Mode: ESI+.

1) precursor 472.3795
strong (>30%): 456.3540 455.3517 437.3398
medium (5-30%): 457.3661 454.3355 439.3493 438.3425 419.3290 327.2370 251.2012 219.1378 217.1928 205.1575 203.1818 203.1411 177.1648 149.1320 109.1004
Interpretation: Likely formula C30H46O3 ([M+NH4]+, ion C30H50NO3+). Confidence 0.95. Observed at 562 s.
Assigned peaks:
  109.1004 C8H13+
  203.1411 C14H19O+
  205.1575 C14H21O+
  217.1928 C16H25+
  219.1378 C14H19O2+
  251.2012 C16H27O2+
  419.3290 C30H43O+ loss of 2 H2O + NH3
  437.3398 C30H45O2+ loss of H2O + NH3
  455.3517 C30H47O3+ loss of NH3

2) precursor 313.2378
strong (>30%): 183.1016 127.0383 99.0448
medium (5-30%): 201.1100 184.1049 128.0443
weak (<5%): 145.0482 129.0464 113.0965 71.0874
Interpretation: Likely formula C18H32O4 ([M+H]+, ion C18H33O4+). Likely class: Fatty Acyls. Confidence 0.91. Observed at 563 s.
Assigned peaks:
  99.0448 C5H7O2+
  127.0383 C6H7O3+ loss of C12H26O
  183.1016 C10H15O3+ loss of C8H18O
  201.1100 C10H17O4+ loss of C8H16

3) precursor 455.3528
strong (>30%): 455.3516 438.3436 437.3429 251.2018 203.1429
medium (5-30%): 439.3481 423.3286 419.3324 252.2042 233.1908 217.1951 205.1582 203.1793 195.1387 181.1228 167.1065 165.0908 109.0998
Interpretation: Ion formula probably C30H47O3+. Confidence 0.84. Observed at 562 s.
Assigned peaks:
  109.0998 C8H13+
  165.0908 C10H13O2+
  167.1065 C10H15O2+
  181.1228 C11H17O2+
  195.1387 C12H19O2+
  203.1429 C14H19O+
  205.1582 C14H21O+
  217.1951 C16H25+
  233.1908 C16H25O+
  251.2018 C16H27O2+
  419.3324 C30H43O+ loss of 2 H2O
  423.3286 C29H43O2+ loss of CH4O
  437.3429 C30H45O2+ loss of H2O
  455.3516 precursor

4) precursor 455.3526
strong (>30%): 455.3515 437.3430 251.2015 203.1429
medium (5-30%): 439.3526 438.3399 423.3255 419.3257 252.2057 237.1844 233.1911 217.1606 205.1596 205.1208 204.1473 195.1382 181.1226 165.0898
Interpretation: Composition C30H47O3+; not identified further. Confidence 0.94. Observed at 564 s.
Assigned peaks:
  165.0898 C10H13O2+
  181.1226 C11H17O2+
  195.1382 C12H19O2+
  203.1429 C14H19O+
  205.1208 C13H17O2+
  205.1596 C14H21O+
  217.1606 C15H21O+
  233.1911 C16H25O+
  237.1844 C15H25O2+
  251.2015 C16H27O2+
  419.3257 C30H43O+ loss of 2 H2O
  423.3255 C29H43O2+ loss of CH4O
  437.3430 C30H45O2+ loss of H2O
  455.3515 precursor

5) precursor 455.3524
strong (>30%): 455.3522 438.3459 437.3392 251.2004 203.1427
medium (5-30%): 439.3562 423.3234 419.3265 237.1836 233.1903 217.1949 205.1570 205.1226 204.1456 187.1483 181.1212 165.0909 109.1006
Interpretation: Composition C30H47O3+; not identified further. Confidence 0.99. Observed at 563 s.
Assigned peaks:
  109.1006 C8H13+
  165.0909 C10H13O2+
  181.1212 C11H17O2+
  187.1483 C14H19+
  203.1427 C14H19O+
  205.1226 C13H17O2+
  205.1570 C14H21O+
  217.1949 C16H25+
  233.1903 C16H25O+
  237.1836 C15H25O2+
  251.2004 C16H27O2+
  419.3265 C30H43O+ loss of 2 H2O
  423.3234 C29H43O2+ loss of CH4O
  437.3392 C30H45O2+ loss of H2O
  455.3522 precursor

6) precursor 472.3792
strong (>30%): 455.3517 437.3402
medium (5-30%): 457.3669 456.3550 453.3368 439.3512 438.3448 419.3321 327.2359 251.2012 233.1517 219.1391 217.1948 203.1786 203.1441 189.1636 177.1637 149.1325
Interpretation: Likely formula C30H46O3 ([M+NH4]+, ion C30H50NO3+). Confidence 0.96. Observed at 561 s.
Assigned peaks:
  203.1441 C14H19O+
  217.1948 C16H25+
  219.1391 C14H19O2+
  233.1517 C15H21O2+
  251.2012 C16H27O2+
  419.3321 C30H43O+ loss of 2 H2O + NH3
  437.3402 C30H45O2+ loss of H2O + NH3
  455.3517 C30H47O3+ loss of NH3

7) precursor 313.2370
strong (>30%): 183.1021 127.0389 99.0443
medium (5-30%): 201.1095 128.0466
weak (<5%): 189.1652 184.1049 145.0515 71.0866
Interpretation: Likely formula C18H32O4 ([M+H]+, ion C18H33O4+). Likely class: Fatty Acyls. Confidence 0.93. Observed at 565 s.
Assigned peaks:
  99.0443 C5H7O2+
  127.0389 C6H7O3+ loss of C12H26O
  183.1021 C10H15O3+ loss of C8H18O
  201.1095 C10H17O4+ loss of C8H16

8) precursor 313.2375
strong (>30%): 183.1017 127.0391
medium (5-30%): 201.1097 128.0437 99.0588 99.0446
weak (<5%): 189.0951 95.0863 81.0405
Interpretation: Likely formula C18H32O4 ([M+H]+, ion C18H33O4+). Confidence 0.94. Observed at 562 s.
Assigned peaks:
  99.0446 C5H7O2+
  127.0391 C6H7O3+ loss of C12H26O
  183.1017 C10H15O3+ loss of C8H18O
  201.1097 C10H17O4+ loss of C8H16

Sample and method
Source: Euphorbia platyclada
MS platform: Maxis II q-TOF
Preparation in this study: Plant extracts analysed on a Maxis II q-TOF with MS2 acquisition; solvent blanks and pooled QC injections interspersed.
Material: stem
Study: Various plant parts
